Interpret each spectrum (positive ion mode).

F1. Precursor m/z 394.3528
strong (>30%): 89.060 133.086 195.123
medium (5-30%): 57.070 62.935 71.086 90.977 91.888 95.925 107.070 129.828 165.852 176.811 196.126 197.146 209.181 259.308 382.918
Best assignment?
C21H48NO5+; most likely C21H44O5 as [M+NH4]+. No structure assigned. Likely class: Organooxygen compounds. RT = 444 s.
Candidates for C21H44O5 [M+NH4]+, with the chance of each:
2-[2-[2-(2-tridecoxyethoxy)ethoxy]ethoxy]ethanol, CCCCCCCCCCCCCOCCOCCOCCOCCO 0.13
2-[2-[2-(2-tridecan-7-yloxyethoxy)ethoxy]ethoxy]ethanol, CCCCCCC(CCCCCC)OCCOCCOCCOCCO 0.06
CCCCCCCCCCCC(C)OCCOCCOCCOCCO (in silico) 0.04
none of these 0.77
Peak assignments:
57.070 = C4H9+
71.086 = C5H11+
107.070 = C4H11O3+
195.123 = C8H19O5+

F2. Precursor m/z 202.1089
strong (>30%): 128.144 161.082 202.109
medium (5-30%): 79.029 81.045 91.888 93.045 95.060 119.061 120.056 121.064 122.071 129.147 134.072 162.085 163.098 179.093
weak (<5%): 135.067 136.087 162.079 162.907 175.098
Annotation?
The ion is C10H12N5+. RT = 445 s.
Peak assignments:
79.029 = C4H3N2+
81.045 = C4H5N2+
93.045 = C5H5N2+
95.060 = C5H7N2+
119.061 = C7H7N2+
120.056 = C6H6N3+
122.071 = C6H8N3+
134.072 = C7H8N3+
136.087 = C7H10N3+
161.082 = C8H9N4+
163.098 = C8H11N4+
202.109 = C10H12N5+ (precursor)

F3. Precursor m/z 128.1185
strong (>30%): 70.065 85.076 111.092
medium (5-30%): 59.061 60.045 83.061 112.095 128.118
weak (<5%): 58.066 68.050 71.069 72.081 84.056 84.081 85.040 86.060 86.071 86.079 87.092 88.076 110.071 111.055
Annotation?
The ion is C6H14N3+. RT = 439 s.
Candidates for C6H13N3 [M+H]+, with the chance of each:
2-(2-methyl-4,5-dihydroimidazol-1-yl)ethanamine, CC1=NCCN1CCN 0.10
none of these 0.90
Peak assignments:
59.061 = C2H7N2+
70.065 = C4H8N+
83.061 = C4H7N2+
85.076 = C4H9N2+
111.092 = C6H11N2+
128.118 = C6H14N3+ (precursor)

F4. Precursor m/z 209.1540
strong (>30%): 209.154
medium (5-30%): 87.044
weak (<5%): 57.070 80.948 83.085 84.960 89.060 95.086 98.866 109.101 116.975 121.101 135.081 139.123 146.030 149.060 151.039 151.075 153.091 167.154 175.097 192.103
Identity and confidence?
The ion is C13H21O2+. RT = 383 s.
Peak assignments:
57.070 = C4H9+
83.085 = C6H11+
87.044 = C4H7O2+
95.086 = C7H11+
109.101 = C8H13+
121.101 = C9H13+
135.081 = C9H11O+
151.075 = C9H11O2+
153.091 = C9H13O2+
209.154 = C13H21O2+ (precursor)

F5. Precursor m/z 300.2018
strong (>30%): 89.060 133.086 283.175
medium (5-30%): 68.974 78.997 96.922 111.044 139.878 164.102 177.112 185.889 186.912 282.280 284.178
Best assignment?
Hexaethylene glycol, OCCOCCOCCOCCOCCOCCO; C12H26O7, [M+NH4]+. No standard was run. Likely class: Organooxygen compounds. RT = 398 s.
Candidates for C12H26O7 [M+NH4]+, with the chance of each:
Hexaethylene glycol, OCCOCCOCCOCCOCCOCCO 0.94
none of these 0.06
Peak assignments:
89.060 = C4H9O2+
111.044 = C6H7O2+
133.086 = C6H13O3+
283.175 = C12H27O7+

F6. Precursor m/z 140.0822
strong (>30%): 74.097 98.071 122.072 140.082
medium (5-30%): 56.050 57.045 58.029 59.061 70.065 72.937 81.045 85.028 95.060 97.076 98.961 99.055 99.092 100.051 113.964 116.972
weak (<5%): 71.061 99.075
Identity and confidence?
C6H10N3O+; most likely C6H9N3O as [M+H]+. No structure assigned. RT = 430 s.
Peak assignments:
56.050 = C3H6N+
57.045 = C2H5N2+
58.029 = C2H4NO+
59.061 = C2H7N2+
70.065 = C4H8N+
71.061 = C3H7N2+
81.045 = C4H5N2+
95.060 = C5H7N2+
97.076 = C5H9N2+
98.071 = C4H8N3+
99.055 = C4H7N2O+
100.051 = C3H6N3O+
122.072 = C6H8N3+
140.082 = C6H10N3O+ (precursor)

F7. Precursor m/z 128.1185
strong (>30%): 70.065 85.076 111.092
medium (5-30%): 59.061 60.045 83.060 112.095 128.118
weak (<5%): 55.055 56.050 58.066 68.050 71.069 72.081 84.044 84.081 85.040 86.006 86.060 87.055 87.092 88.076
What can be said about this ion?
The ion is C6H14N3+. RT = 428 s.
Candidates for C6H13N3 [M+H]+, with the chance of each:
2-(2-methyl-4,5-dihydroimidazol-1-yl)ethanamine, CC1=NCCN1CCN 0.10
none of these 0.90
Peak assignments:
58.066 = C3H8N+
59.061 = C2H7N2+
70.065 = C4H8N+
83.060 = C4H7N2+
85.076 = C4H9N2+
111.092 = C6H11N2+
128.118 = C6H14N3+ (precursor)

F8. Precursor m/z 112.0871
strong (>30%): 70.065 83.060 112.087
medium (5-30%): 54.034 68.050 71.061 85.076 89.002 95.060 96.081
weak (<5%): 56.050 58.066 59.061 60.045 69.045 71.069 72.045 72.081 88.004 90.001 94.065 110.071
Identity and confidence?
The ion is C5H10N3+. RT = 441 s.
Peak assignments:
54.034 = C3H4N+
56.050 = C3H6N+
68.050 = C4H6N+
70.065 = C4H8N+
71.061 = C3H7N2+
83.060 = C4H7N2+
85.076 = C4H9N2+
95.060 = C5H7N2+
112.087 = C5H10N3+ (precursor)

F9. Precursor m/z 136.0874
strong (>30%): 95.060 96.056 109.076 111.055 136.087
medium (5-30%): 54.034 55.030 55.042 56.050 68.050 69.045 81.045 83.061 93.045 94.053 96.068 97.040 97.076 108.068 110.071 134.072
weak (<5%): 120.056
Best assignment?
The ion is C7H10N3+. RT = 437 s.
Peak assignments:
54.034 = C3H4N+
55.030 = C2H3N2+
56.050 = C3H6N+
68.050 = C4H6N+
69.045 = C3H5N2+
81.045 = C4H5N2+
83.061 = C4H7N2+
93.045 = C5H5N2+
94.053 = C5H6N2+•
95.060 = C5H7N2+
96.056 = C4H6N3+
97.076 = C5H9N2+
108.068 = C6H8N2+•
109.076 = C6H9N2+
110.071 = C5H8N3+
120.056 = C6H6N3+
136.087 = C7H10N3+ (precursor)

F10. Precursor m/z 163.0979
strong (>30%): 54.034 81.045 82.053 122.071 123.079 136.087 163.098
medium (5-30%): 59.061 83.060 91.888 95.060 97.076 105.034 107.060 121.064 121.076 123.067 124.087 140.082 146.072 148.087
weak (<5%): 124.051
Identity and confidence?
The ion is C8H11N4+. RT = 434 s.
Peak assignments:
54.034 = C3H4N+
59.061 = C2H7N2+
81.045 = C4H5N2+
83.060 = C4H7N2+
95.060 = C5H7N2+
97.076 = C5H9N2+
107.060 = C6H7N2+
121.076 = C7H9N2+
122.071 = C6H8N3+
123.067 = C5H7N4+
123.079 = C6H9N3+•
124.087 = C6H10N3+
136.087 = C7H10N3+
146.072 = C8H8N3+
163.098 = C8H11N4+ (precursor)

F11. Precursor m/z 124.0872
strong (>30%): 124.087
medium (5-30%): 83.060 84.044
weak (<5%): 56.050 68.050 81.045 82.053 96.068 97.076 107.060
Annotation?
The ion is C6H10N3+. RT = 433 s.
Peak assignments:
56.050 = C3H6N+
68.050 = C4H6N+
81.045 = C4H5N2+
83.060 = C4H7N2+
97.076 = C5H9N2+
107.060 = C6H7N2+
124.087 = C6H10N3+ (precursor)

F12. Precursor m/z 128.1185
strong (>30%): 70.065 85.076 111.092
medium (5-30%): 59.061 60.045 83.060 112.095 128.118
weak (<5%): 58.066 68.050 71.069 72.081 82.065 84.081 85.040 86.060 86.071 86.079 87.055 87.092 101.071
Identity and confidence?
The ion is C6H14N3+. RT = 449 s.
Candidates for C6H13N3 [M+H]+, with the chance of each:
2-(2-methyl-4,5-dihydroimidazol-1-yl)ethanamine, CC1=NCCN1CCN 0.10
none of these 0.90
Peak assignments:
59.061 = C2H7N2+
70.065 = C4H8N+
83.060 = C4H7N2+
85.076 = C4H9N2+
111.092 = C6H11N2+
128.118 = C6H14N3+ (precursor)

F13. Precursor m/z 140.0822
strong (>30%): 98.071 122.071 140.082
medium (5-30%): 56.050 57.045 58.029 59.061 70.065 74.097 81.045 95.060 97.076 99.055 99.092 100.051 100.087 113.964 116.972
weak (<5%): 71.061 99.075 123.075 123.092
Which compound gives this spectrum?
C6H10N3O+; most likely C6H9N3O as [M+H]+. No structure assigned. RT = 443 s.
Peak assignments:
56.050 = C3H6N+
57.045 = C2H5N2+
58.029 = C2H4NO+
59.061 = C2H7N2+
70.065 = C4H8N+
71.061 = C3H7N2+
81.045 = C4H5N2+
95.060 = C5H7N2+
97.076 = C5H9N2+
98.071 = C4H8N3+
99.055 = C4H7N2O+
100.051 = C3H6N3O+
122.071 = C6H8N3+
140.082 = C6H10N3O+ (precursor)

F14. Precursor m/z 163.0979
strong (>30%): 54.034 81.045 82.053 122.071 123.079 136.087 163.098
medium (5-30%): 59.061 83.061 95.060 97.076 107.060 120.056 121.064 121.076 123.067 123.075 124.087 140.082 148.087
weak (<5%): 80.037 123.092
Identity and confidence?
The ion is C8H11N4+. RT = 445 s.
Peak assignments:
54.034 = C3H4N+
59.061 = C2H7N2+
81.045 = C4H5N2+
83.061 = C4H7N2+
95.060 = C5H7N2+
97.076 = C5H9N2+
107.060 = C6H7N2+
120.056 = C6H6N3+
121.064 = C6H7N3+•
121.076 = C7H9N2+
122.071 = C6H8N3+
123.067 = C5H7N4+
123.079 = C6H9N3+•
123.092 = C7H11N2+
124.087 = C6H10N3+
136.087 = C7H10N3+
163.098 = C8H11N4+ (precursor)

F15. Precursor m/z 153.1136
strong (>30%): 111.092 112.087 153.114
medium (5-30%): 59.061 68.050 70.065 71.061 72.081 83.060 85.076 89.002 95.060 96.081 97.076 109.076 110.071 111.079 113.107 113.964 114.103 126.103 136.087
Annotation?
The ion is C7H13N4+. RT = 428 s.
Peak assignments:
59.061 = C2H7N2+
68.050 = C4H6N+
70.065 = C4H8N+
71.061 = C3H7N2+
72.081 = C4H10N+
83.060 = C4H7N2+
85.076 = C4H9N2+
95.060 = C5H7N2+
96.081 = C6H10N+
97.076 = C5H9N2+
109.076 = C6H9N2+
110.071 = C5H8N3+
111.092 = C6H11N2+
112.087 = C5H10N3+
113.107 = C6H13N2+
114.103 = C5H12N3+
126.103 = C6H12N3+
136.087 = C7H10N3+
153.114 = C7H13N4+ (precursor)

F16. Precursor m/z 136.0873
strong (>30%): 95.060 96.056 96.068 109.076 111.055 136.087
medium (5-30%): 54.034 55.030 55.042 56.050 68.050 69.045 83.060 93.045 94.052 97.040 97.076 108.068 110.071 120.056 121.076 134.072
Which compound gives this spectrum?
The ion is C7H10N3+. RT = 448 s.
Peak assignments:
54.034 = C3H4N+
55.030 = C2H3N2+
56.050 = C3H6N+
68.050 = C4H6N+
69.045 = C3H5N2+
83.060 = C4H7N2+
93.045 = C5H5N2+
95.060 = C5H7N2+
96.056 = C4H6N3+
97.076 = C5H9N2+
109.076 = C6H9N2+
110.071 = C5H8N3+
120.056 = C6H6N3+
136.087 = C7H10N3+ (precursor)

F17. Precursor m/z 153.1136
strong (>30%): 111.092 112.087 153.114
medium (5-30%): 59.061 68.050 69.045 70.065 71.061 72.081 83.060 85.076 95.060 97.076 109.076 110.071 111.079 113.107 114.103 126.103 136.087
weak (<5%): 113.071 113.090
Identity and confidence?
The ion is C7H13N4+. RT = 446 s.
Peak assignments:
59.061 = C2H7N2+
68.050 = C4H6N+
69.045 = C3H5N2+
70.065 = C4H8N+
71.061 = C3H7N2+
72.081 = C4H10N+
83.060 = C4H7N2+
85.076 = C4H9N2+
95.060 = C5H7N2+
97.076 = C5H9N2+
109.076 = C6H9N2+
110.071 = C5H8N3+
111.092 = C6H11N2+
112.087 = C5H10N3+
113.107 = C6H13N2+
114.103 = C5H12N3+
126.103 = C6H12N3+
136.087 = C7H10N3+
153.114 = C7H13N4+ (precursor)

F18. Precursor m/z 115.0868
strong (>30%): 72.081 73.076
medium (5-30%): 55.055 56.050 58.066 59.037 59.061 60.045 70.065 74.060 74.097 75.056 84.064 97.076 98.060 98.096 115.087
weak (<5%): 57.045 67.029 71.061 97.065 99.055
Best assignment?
C5H11N2O+; most likely C5H10N2O as [M+H]+. No structure assigned. RT = 439 s.
Peak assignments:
55.055 = C4H7+
56.050 = C3H6N+
58.066 = C3H8N+
59.061 = C2H7N2+
60.045 = C2H6NO+
70.065 = C4H8N+
72.081 = C4H10N+
73.076 = C3H9N2+
74.060 = C3H8NO+
75.056 = C2H7N2O+
97.076 = C5H9N2+
98.060 = C5H8NO+
115.087 = C5H11N2O+ (precursor)

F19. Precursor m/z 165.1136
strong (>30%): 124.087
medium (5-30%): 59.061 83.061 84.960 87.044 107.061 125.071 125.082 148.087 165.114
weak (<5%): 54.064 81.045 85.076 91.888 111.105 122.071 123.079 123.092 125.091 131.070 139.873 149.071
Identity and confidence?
The ion is C8H13N4+. RT = 413 s.
Peak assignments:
59.061 = C2H7N2+
83.061 = C4H7N2+
107.061 = C6H7N2+
124.087 = C6H10N3+
125.082 = C5H9N4+
148.087 = C8H10N3+
165.114 = C8H13N4+ (precursor)

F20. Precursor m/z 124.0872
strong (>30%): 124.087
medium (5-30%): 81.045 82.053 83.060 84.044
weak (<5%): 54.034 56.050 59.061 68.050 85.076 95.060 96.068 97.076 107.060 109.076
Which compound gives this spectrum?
The ion is C6H10N3+. RT = 443 s.
Peak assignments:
54.034 = C3H4N+
56.050 = C3H6N+
59.061 = C2H7N2+
68.050 = C4H6N+
81.045 = C4H5N2+
83.060 = C4H7N2+
85.076 = C4H9N2+
95.060 = C5H7N2+
97.076 = C5H9N2+
107.060 = C6H7N2+
124.087 = C6H10N3+ (precursor)

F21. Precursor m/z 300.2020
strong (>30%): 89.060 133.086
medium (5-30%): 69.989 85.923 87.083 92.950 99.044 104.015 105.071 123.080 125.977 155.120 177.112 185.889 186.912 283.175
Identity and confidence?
Hexaethylene glycol, OCCOCCOCCOCCOCCOCCO; C12H26O7, [M+NH4]+. No standard was run. Likely class: Organooxygen compounds. RT = 421 s.
Candidates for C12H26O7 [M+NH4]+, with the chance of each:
Hexaethylene glycol, OCCOCCOCCOCCOCCOCCO 0.92
none of these 0.08
Peak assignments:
89.060 = C4H9O2+
99.044 = C5H7O2+
123.080 = C8H11O+
133.086 = C6H13O3+
283.175 = C12H27O7+

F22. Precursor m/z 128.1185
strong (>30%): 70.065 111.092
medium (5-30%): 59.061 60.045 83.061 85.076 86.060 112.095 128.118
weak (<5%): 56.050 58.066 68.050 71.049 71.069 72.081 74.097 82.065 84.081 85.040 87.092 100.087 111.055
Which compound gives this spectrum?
The ion is C6H14N3+. RT = 417 s.
Candidates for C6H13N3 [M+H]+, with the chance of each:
2-(2-methyl-4,5-dihydroimidazol-1-yl)ethanamine, CC1=NCCN1CCN 0.10
none of these 0.90
Peak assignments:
58.066 = C3H8N+
59.061 = C2H7N2+
70.065 = C4H8N+
83.061 = C4H7N2+
85.076 = C4H9N2+
111.092 = C6H11N2+
128.118 = C6H14N3+ (precursor)

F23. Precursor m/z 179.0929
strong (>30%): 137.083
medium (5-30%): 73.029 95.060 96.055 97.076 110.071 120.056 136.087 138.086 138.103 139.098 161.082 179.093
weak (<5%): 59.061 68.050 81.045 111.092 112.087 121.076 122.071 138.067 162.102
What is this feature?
The ion is C8H11N4O+. RT = 448 s.
Peak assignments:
68.050 = C4H6N+
95.060 = C5H7N2+
96.055 = C4H6N3+
97.076 = C5H9N2+
110.071 = C5H8N3+
120.056 = C6H6N3+
122.071 = C6H8N3+
136.087 = C7H10N3+
137.083 = C6H9N4+
138.067 = C6H8N3O+
161.082 = C8H9N4+
179.093 = C8H11N4O+ (precursor)

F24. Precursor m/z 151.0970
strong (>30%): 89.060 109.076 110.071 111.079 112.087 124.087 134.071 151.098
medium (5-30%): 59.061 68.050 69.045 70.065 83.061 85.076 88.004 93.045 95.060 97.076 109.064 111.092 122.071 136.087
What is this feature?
The ion is C7H11N4+. RT = 436 s.
Peak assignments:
59.061 = C2H7N2+
68.050 = C4H6N+
69.045 = C3H5N2+
70.065 = C4H8N+
83.061 = C4H7N2+
85.076 = C4H9N2+
93.045 = C5H5N2+
95.060 = C5H7N2+
97.076 = C5H9N2+
109.064 = C5H7N3+•
109.076 = C6H9N2+
110.071 = C5H8N3+
111.092 = C6H11N2+
112.087 = C5H10N3+
122.071 = C6H8N3+
124.087 = C6H10N3+
134.071 = C7H8N3+
151.098 = C7H11N4+ (precursor)

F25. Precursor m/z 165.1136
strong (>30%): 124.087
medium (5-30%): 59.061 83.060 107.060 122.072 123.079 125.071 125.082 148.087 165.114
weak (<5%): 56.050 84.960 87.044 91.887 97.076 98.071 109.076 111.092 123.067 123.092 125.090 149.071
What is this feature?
The ion is C8H13N4+. RT = 427 s.
Peak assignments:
59.061 = C2H7N2+
83.060 = C4H7N2+
107.060 = C6H7N2+
122.072 = C6H8N3+
124.087 = C6H10N3+
125.082 = C5H9N4+
148.087 = C8H10N3+
165.114 = C8H13N4+ (precursor)

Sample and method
MS platform: Q Exactive
Study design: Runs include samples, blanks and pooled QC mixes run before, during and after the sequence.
Title: Laboratory UC Berkeley Metabolomics
Accession: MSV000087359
